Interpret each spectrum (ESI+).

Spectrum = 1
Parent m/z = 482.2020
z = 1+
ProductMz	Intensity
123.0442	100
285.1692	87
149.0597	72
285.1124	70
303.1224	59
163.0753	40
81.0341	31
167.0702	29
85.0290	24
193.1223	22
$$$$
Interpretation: Ion C23H32NO10+, likely [M+NH4]+ of C23H28O10; structure open. Collision energy 27.5.
Assigned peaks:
- m/z 81.0341 C5H5O+
- m/z 85.0290 C4H5O2+
- m/z 123.0442 C7H7O2+
- m/z 149.0597 C9H9O2+
- m/z 163.0753 C10H11O2+
- m/z 167.0702 C9H11O3+
- m/z 193.1223 C12H17O2+
- m/z 285.1124 C17H17O4+
- m/z 285.1692 C15H25O5+
- m/z 303.1224 C17H19O5+

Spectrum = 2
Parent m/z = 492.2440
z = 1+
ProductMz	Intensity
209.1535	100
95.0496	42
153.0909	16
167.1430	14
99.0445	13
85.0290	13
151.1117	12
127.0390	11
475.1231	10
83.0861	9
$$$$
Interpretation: Ion C22H38NO11+, likely [M+NH4]+ of C22H34O11; structure open. Collision energy 27.5.
Assigned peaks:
- m/z 83.0861 C6H11+
- m/z 85.0290 C4H5O2+
- m/z 95.0496 C6H7O+
- m/z 99.0445 C5H7O2+
- m/z 127.0390 C6H7O3+
- m/z 151.1117 C10H15O+
- m/z 153.0909 C9H13O2+
- m/z 167.1430 C11H19O+
- m/z 209.1535 C13H21O2+

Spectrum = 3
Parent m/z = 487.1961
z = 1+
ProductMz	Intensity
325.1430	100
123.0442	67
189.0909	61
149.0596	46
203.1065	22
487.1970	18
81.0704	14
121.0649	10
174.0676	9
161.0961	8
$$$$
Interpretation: Composition C26H31O9+; not identified further. Class: Isoflavonoids. Collision energy 27.5.
Assigned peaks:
- m/z 81.0704 C6H9+
- m/z 121.0649 C8H9O+
- m/z 123.0442 C7H7O2+
- m/z 149.0596 C9H9O2+
- m/z 161.0961 C11H13O+
- m/z 189.0909 C12H13O2+
- m/z 203.1065 C13H15O2+
- m/z 325.1430 C20H21O4+
- m/z 487.1970 C26H31O9+ precursor

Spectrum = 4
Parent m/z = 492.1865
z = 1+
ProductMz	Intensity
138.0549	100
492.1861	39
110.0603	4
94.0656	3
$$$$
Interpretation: Tentative composition C24H30NO10+. Collision energy 27.5.
Assigned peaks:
- m/z 138.0549 C7H8NO2+
- m/z 492.1861 C24H30NO10+ precursor

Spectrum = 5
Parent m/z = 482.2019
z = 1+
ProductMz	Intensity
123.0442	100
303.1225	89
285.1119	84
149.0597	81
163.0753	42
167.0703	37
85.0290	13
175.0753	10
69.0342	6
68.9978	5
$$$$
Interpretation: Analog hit: Hirsutanonol5-O-glucoside | O=C(CCc1ccc(O)c(O)c1)CC(CCc1ccc(O)c(O)c1)OC1OC(CO)C(O)C(O)C1O | [M+NH4]+ | delta -44.0262 | -C2H4O. That gives C23H28O10 ([M+NH4]+). The scaffold is a hypothesis. Collision energy 27.5.
Assigned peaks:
- m/z 85.0290 C4H5O2+
- m/z 123.0442 C7H7O2+
- m/z 149.0597 C9H9O2+
- m/z 163.0753 C10H11O2+
- m/z 167.0703 C9H11O3+
- m/z 175.0753 C11H11O2+
- m/z 285.1119 C17H17O4+
- m/z 303.1225 C17H19O5+

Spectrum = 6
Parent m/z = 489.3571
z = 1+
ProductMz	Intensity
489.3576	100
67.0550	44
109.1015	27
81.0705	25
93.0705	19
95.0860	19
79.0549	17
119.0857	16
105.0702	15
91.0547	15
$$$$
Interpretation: Composition C30H49O5+; not identified further. Collision energy 27.5.
Assigned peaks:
- m/z 67.0550 C5H7+
- m/z 79.0549 C6H7+
- m/z 81.0705 C6H9+
- m/z 91.0547 C7H7+
- m/z 93.0705 C7H9+
- m/z 95.0860 C7H11+
- m/z 105.0702 C8H9+
- m/z 109.1015 C8H13+
- m/z 119.0857 C9H11+
- m/z 489.3576 C30H49O5+ precursor

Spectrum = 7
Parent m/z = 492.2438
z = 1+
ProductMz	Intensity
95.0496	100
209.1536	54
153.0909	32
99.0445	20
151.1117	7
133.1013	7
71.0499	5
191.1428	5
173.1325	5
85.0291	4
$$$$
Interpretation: Ion C22H38NO11+, likely [M+NH4]+ of C22H34O11; structure open. Collision energy 27.5.
Assigned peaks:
- m/z 71.0499 C4H7O+
- m/z 85.0291 C4H5O2+
- m/z 95.0496 C6H7O+
- m/z 99.0445 C5H7O2+
- m/z 133.1013 C10H13+
- m/z 151.1117 C10H15O+
- m/z 153.0909 C9H13O2+
- m/z 173.1325 C13H17+
- m/z 191.1428 C13H19O+
- m/z 209.1536 C13H21O2+

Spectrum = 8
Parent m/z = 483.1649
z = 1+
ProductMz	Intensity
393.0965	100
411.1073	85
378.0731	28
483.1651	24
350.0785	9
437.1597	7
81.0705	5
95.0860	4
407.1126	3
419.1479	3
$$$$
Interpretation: Composition C26H27O9+; not identified further. Collision energy 27.5.
Assigned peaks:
- m/z 81.0705 C6H9+
- m/z 95.0860 C7H11+
- m/z 378.0731 C21H14O7+•
- m/z 393.0965 C22H17O7+
- m/z 411.1073 C22H19O8+
- m/z 437.1597 C25H25O7+
- m/z 483.1651 C26H27O9+ precursor

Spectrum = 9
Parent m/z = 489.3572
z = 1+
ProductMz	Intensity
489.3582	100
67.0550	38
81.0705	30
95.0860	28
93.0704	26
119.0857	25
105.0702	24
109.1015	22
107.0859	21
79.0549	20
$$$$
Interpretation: Composition C30H49O5+; not identified further. Collision energy 27.5.
Assigned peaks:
- m/z 67.0550 C5H7+
- m/z 79.0549 C6H7+
- m/z 81.0705 C6H9+
- m/z 93.0704 C7H9+
- m/z 95.0860 C7H11+
- m/z 105.0702 C8H9+
- m/z 107.0859 C8H11+
- m/z 109.1015 C8H13+
- m/z 119.0857 C9H11+
- m/z 489.3582 C30H49O5+ precursor

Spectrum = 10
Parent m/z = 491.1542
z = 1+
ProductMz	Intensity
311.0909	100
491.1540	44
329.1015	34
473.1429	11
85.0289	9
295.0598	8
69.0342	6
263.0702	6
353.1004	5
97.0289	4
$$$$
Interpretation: Composition C24H27O11+; not identified further. Collision energy 27.5.
Assigned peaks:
- m/z 69.0342 C4H5O+
- m/z 85.0289 C4H5O2+
- m/z 263.0702 C17H11O3+
- m/z 295.0598 C17H11O5+
- m/z 311.0909 C18H15O5+
- m/z 329.1015 C18H17O6+
- m/z 473.1429 C24H25O10+
- m/z 491.1540 C24H27O11+ precursor

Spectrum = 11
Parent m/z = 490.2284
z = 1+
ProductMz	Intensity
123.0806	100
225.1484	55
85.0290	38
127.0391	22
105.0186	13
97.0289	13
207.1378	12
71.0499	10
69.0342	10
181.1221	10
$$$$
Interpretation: Ion C22H36NO11+, likely [M+NH4]+ of C22H32O11; structure open. Collision energy 27.5.
Assigned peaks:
- m/z 69.0342 C4H5O+
- m/z 71.0499 C4H7O+
- m/z 85.0290 C4H5O2+
- m/z 97.0289 C5H5O2+
- m/z 105.0186 C3H5O4+
- m/z 123.0806 C8H11O+
- m/z 127.0391 C6H7O3+
- m/z 181.1221 C11H17O2+
- m/z 207.1378 C13H19O2+
- m/z 225.1484 C13H21O3+

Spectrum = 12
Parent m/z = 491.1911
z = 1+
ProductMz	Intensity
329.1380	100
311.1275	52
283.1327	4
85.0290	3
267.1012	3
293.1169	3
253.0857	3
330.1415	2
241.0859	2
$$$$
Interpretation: Ion C25H31O10+, likely [M+H]+ of C25H30O10; structure open. Collision energy 27.5.
Assigned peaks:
- m/z 311.1275 C19H19O4+
- m/z 329.1380 C19H21O5+

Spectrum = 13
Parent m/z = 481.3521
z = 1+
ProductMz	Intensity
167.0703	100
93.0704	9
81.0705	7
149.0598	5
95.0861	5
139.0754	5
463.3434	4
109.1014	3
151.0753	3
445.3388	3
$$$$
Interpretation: Ion C28H49O6+; neutral C28H48O6, RDBE 5; structure open. Collision energy 27.5.
Assigned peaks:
- m/z 81.0705 C6H9+
- m/z 93.0704 C7H9+
- m/z 95.0861 C7H11+
- m/z 139.0754 C8H11O2+
- m/z 149.0598 C9H9O2+
- m/z 167.0703 C9H11O3+

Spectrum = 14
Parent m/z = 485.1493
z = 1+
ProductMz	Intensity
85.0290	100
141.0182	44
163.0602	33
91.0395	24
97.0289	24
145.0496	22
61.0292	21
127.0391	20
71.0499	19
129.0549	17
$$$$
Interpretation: Composition C18H29O15+; not identified further. Collision energy 27.5.
Assigned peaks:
- m/z 61.0292 C2H5O2+
- m/z 71.0499 C4H7O+
- m/z 85.0290 C4H5O2+
- m/z 91.0395 C3H7O3+
- m/z 97.0289 C5H5O2+
- m/z 127.0391 C6H7O3+
- m/z 129.0549 C6H9O3+
- m/z 141.0182 C6H5O4+
- m/z 145.0496 C6H9O4+
- m/z 163.0602 C6H11O5+

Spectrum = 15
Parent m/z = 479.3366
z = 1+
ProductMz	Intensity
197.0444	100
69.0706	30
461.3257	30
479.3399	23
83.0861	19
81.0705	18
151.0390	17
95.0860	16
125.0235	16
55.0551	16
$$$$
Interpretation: Composition C28H47O6+; not identified further. Collision energy 27.5.
Assigned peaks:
- m/z 55.0551 C4H7+
- m/z 69.0706 C5H9+
- m/z 81.0705 C6H9+
- m/z 83.0861 C6H11+
- m/z 95.0860 C7H11+
- m/z 125.0235 C6H5O3+
- m/z 151.0390 C8H7O3+
- m/z 197.0444 C9H9O5+
- m/z 461.3257 C28H45O5+
- m/z 479.3399 C28H47O6+ precursor

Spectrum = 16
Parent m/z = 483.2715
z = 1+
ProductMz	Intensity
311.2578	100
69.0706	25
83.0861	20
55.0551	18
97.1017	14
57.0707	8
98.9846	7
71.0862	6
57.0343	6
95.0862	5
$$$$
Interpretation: Ion C22H44O9P+, likely [M+H]+ of C22H43O9P; structure open. Class: Glycerophospholipids. Collision energy 27.5.
Assigned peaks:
- m/z 55.0551 C4H7+
- m/z 57.0343 C3H5O+
- m/z 57.0707 C4H9+
- m/z 69.0706 C5H9+
- m/z 71.0862 C5H11+
- m/z 83.0861 C6H11+
- m/z 95.0862 C7H11+
- m/z 97.1017 C7H13+
- m/z 98.9846 H4O4P+
- m/z 311.2578 C19H35O3+

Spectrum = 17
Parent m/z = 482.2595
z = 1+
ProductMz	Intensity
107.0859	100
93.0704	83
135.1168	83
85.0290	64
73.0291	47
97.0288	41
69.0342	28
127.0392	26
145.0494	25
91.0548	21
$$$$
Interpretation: Ion C21H40NO11+, likely [M+NH4]+ of C21H36O11; structure open. Collision energy 27.5.
Assigned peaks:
- m/z 69.0342 C4H5O+
- m/z 73.0291 C3H5O2+
- m/z 85.0290 C4H5O2+
- m/z 91.0548 C7H7+
- m/z 93.0704 C7H9+
- m/z 97.0288 C5H5O2+
- m/z 107.0859 C8H11+
- m/z 127.0392 C6H7O3+
- m/z 135.1168 C10H15+
- m/z 145.0494 C6H9O4+

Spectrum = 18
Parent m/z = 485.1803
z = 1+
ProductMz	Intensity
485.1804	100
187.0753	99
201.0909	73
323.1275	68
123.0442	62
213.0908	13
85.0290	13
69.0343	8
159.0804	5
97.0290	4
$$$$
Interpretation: Composition C26H29O9+; not identified further. Collision energy 27.5.
Assigned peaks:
- m/z 69.0343 C4H5O+
- m/z 85.0290 C4H5O2+
- m/z 97.0290 C5H5O2+
- m/z 123.0442 C7H7O2+
- m/z 159.0804 C11H11O+
- m/z 187.0753 C12H11O2+
- m/z 201.0909 C13H13O2+
- m/z 213.0908 C14H13O2+
- m/z 323.1275 C20H19O4+
- m/z 485.1804 C26H29O9+ precursor

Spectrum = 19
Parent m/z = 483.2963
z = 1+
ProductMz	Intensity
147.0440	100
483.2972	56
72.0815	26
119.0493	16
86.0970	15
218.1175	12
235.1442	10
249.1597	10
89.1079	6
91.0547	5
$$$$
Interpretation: Composition C27H39N4O4+; not identified further. Collision energy 27.5.
Assigned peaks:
- m/z 72.0815 C4H10N+
- m/z 86.0970 C5H12N+
- m/z 89.1079 C4H13N2+
- m/z 91.0547 C7H7+
- m/z 119.0493 C8H7O+
- m/z 147.0440 C9H7O2+
- m/z 218.1175 C13H16NO2+
- m/z 235.1442 C13H19N2O2+
- m/z 249.1597 C14H21N2O2+
- m/z 483.2972 C27H39N4O4+ precursor

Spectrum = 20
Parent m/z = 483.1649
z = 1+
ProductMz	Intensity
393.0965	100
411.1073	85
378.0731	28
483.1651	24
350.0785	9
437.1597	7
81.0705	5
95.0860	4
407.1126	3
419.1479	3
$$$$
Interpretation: Composition C26H27O9+; not identified further. Collision energy 27.5.
Assigned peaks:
- m/z 81.0705 C6H9+
- m/z 95.0860 C7H11+
- m/z 378.0731 C21H14O7+•
- m/z 393.0965 C22H17O7+
- m/z 411.1073 C22H19O8+
- m/z 437.1597 C25H25O7+
- m/z 483.1651 C26H27O9+ precursor

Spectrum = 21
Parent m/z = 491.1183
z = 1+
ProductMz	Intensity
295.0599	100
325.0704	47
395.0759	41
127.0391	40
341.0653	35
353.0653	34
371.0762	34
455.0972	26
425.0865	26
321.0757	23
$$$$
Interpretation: Ion C23H23O12+, likely [M+H]+ of C23H22O12; structure open. Collision energy 27.5.
Assigned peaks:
- m/z 127.0391 C6H7O3+
- m/z 295.0599 C17H11O5+
- m/z 321.0757 C19H13O5+
- m/z 325.0704 C18H13O6+
- m/z 341.0653 C18H13O7+
- m/z 353.0653 C19H13O7+
- m/z 371.0762 C19H15O8+
- m/z 395.0759 C21H15O8+
- m/z 425.0865 C22H17O9+
- m/z 455.0972 C23H19O10+

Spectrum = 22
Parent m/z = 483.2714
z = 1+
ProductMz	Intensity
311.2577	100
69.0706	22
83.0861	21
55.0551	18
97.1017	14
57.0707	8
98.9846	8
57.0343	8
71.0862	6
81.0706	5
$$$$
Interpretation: Ion C22H44O9P+, likely [M+H]+ of C22H43O9P; structure open. Collision energy 27.5.
Assigned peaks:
- m/z 55.0551 C4H7+
- m/z 57.0343 C3H5O+
- m/z 57.0707 C4H9+
- m/z 69.0706 C5H9+
- m/z 71.0862 C5H11+
- m/z 81.0706 C6H9+
- m/z 83.0861 C6H11+
- m/z 97.1017 C7H13+
- m/z 98.9846 H4O4P+
- m/z 311.2577 C19H35O3+

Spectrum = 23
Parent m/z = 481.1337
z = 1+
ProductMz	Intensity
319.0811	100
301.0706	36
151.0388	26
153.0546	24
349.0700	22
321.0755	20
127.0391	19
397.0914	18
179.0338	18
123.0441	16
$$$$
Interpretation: C22H25O12+ fits the precursor and fragments; [M+H]+ of C22H24O12. Structure not assigned. Collision energy 27.5.
Assigned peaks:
- m/z 123.0441 C7H7O2+
- m/z 127.0391 C6H7O3+
- m/z 151.0388 C8H7O3+
- m/z 153.0546 C8H9O3+
- m/z 179.0338 C9H7O4+
- m/z 301.0706 C16H13O6+
- m/z 319.0811 C16H15O7+
- m/z 321.0755 C19H13O5+
- m/z 349.0700 C20H13O6+
- m/z 397.0914 C21H17O8+

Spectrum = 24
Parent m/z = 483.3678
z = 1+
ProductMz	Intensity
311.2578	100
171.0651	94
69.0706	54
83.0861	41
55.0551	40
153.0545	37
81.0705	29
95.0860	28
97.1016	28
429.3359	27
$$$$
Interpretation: Ion C28H51O6+, likely [M+H]+ of C28H50O6; structure open. Collision energy 27.5.
Assigned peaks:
- m/z 55.0551 C4H7+
- m/z 69.0706 C5H9+
- m/z 81.0705 C6H9+
- m/z 83.0861 C6H11+
- m/z 95.0860 C7H11+
- m/z 97.1016 C7H13+
- m/z 153.0545 C8H9O3+
- m/z 171.0651 C8H11O4+
- m/z 311.2578 C19H35O3+
- m/z 429.3359 C28H45O3+
Chance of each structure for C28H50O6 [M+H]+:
- CCCCCCCCCCCCCCCC(O)CC1CC(O)CC2(CC3OC(=O)CCC3O2)O1, p=0.13
- CC(=CCCCOC1=C(O)C(=O)OC1C(O)CO)CCCC(C)CCCC(C)CCCC(C)C, p=0.07
- none of these, p=0.80

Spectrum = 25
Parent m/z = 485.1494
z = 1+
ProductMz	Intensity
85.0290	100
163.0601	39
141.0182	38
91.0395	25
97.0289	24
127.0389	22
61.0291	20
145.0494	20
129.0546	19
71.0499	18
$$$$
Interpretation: Composition C18H29O15+; not identified further. Class: Organooxygen compounds. Collision energy 27.5.
Assigned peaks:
- m/z 61.0291 C2H5O2+
- m/z 71.0499 C4H7O+
- m/z 85.0290 C4H5O2+
- m/z 91.0395 C3H7O3+
- m/z 97.0289 C5H5O2+
- m/z 127.0389 C6H7O3+
- m/z 129.0546 C6H9O3+
- m/z 141.0182 C6H5O4+
- m/z 145.0494 C6H9O4+
- m/z 163.0601 C6H11O5+

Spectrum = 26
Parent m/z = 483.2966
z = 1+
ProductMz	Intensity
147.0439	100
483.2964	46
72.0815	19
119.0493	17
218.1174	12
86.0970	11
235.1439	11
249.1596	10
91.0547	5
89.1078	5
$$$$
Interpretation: Composition C27H39N4O4+; not identified further. Collision energy 27.5.
Assigned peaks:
- m/z 72.0815 C4H10N+
- m/z 86.0970 C5H12N+
- m/z 89.1078 C4H13N2+
- m/z 91.0547 C7H7+
- m/z 119.0493 C8H7O+
- m/z 147.0439 C9H7O2+
- m/z 218.1174 C13H16NO2+
- m/z 235.1439 C13H19N2O2+
- m/z 249.1596 C14H21N2O2+
- m/z 483.2964 C27H39N4O4+ precursor

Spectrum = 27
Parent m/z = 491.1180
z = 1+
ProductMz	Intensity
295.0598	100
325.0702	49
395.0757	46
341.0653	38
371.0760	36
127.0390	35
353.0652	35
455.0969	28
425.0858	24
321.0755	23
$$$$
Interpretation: Ion C23H23O12+, likely [M+H]+ of C23H22O12; structure open. Collision energy 27.5.
Assigned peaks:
- m/z 127.0390 C6H7O3+
- m/z 295.0598 C17H11O5+
- m/z 321.0755 C19H13O5+
- m/z 325.0702 C18H13O6+
- m/z 341.0653 C18H13O7+
- m/z 353.0652 C19H13O7+
- m/z 371.0760 C19H15O8+
- m/z 395.0757 C21H15O8+
- m/z 425.0858 C22H17O9+
- m/z 455.0969 C23H19O10+

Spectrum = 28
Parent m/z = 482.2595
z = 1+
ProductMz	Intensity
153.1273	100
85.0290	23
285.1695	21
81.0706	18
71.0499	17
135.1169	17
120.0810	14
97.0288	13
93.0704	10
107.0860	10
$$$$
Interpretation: Ion C21H40NO11+, likely [M+NH4]+ of C21H36O11; structure open. Collision energy 27.5.
Assigned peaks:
- m/z 71.0499 C4H7O+
- m/z 81.0706 C6H9+
- m/z 85.0290 C4H5O2+
- m/z 93.0704 C7H9+
- m/z 97.0288 C5H5O2+
- m/z 107.0860 C8H11+
- m/z 135.1169 C10H15+
- m/z 153.1273 C10H17O+
- m/z 285.1695 C15H25O5+

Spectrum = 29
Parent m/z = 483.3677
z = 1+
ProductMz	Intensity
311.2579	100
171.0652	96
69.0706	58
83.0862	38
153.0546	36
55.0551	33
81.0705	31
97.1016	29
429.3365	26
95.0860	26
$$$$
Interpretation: Ion C28H51O6+, likely [M+H]+ of C28H50O6; structure open. Collision energy 27.5.
Assigned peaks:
- m/z 55.0551 C4H7+
- m/z 69.0706 C5H9+
- m/z 81.0705 C6H9+
- m/z 83.0862 C6H11+
- m/z 95.0860 C7H11+
- m/z 97.1016 C7H13+
- m/z 153.0546 C8H9O3+
- m/z 171.0652 C8H11O4+
- m/z 311.2579 C19H35O3+
- m/z 429.3365 C28H45O3+
Chance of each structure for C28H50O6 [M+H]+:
- CCCCCCCCCCCCCCCC(O)CC1CC(O)CC2(CC3OC(=O)CCC3O2)O1, p=0.13
- CC(=CCCCOC1=C(O)C(=O)OC1C(O)CO)CCCC(C)CCCC(C)CCCC(C)C, p=0.07
- none of these, p=0.80

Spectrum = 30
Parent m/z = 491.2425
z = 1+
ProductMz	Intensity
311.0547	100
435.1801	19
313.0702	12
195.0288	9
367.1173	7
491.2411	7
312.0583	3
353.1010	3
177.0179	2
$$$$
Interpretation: Ion C30H35O6+, likely [M+H]+ of C30H34O6; structure open. Collision energy 27.5.
Assigned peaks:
- m/z 195.0288 C9H7O5+
- m/z 311.0547 C17H11O6+
- m/z 313.0702 C17H13O6+
- m/z 367.1173 C21H19O6+
- m/z 435.1801 C26H27O6+
- m/z 491.2411 C30H35O6+ precursor
Chance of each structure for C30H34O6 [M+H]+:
- CC(C)=CCCC(C)=CCc1c(O)c(CC=C(C)C)c(O)c2c(=O)cc(-c3ccc(O)c(O)c3)oc12 (in silico), p=0.08
- CC(C)=CCCC(C)=CCc1c(O)c(CC=C(C)C)c(O)c2c(=O)c(-c3ccc(O)c(O)c3)coc12 (in silico), p=0.05
- CC(C)=CCCC(C)=CCc1c(O)c(CC=C(C)C)c2oc(-c3ccc(O)c(O)c3)cc(=O)c2c1O (in silico), p=0.03
- none of these, p=0.84

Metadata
Organism listed for the study: Ormosia hosiei
Acquired on: Q Exactive
Data set: Reference metabolome of Ormosia hosiei, several tissues, redundant spectra removed
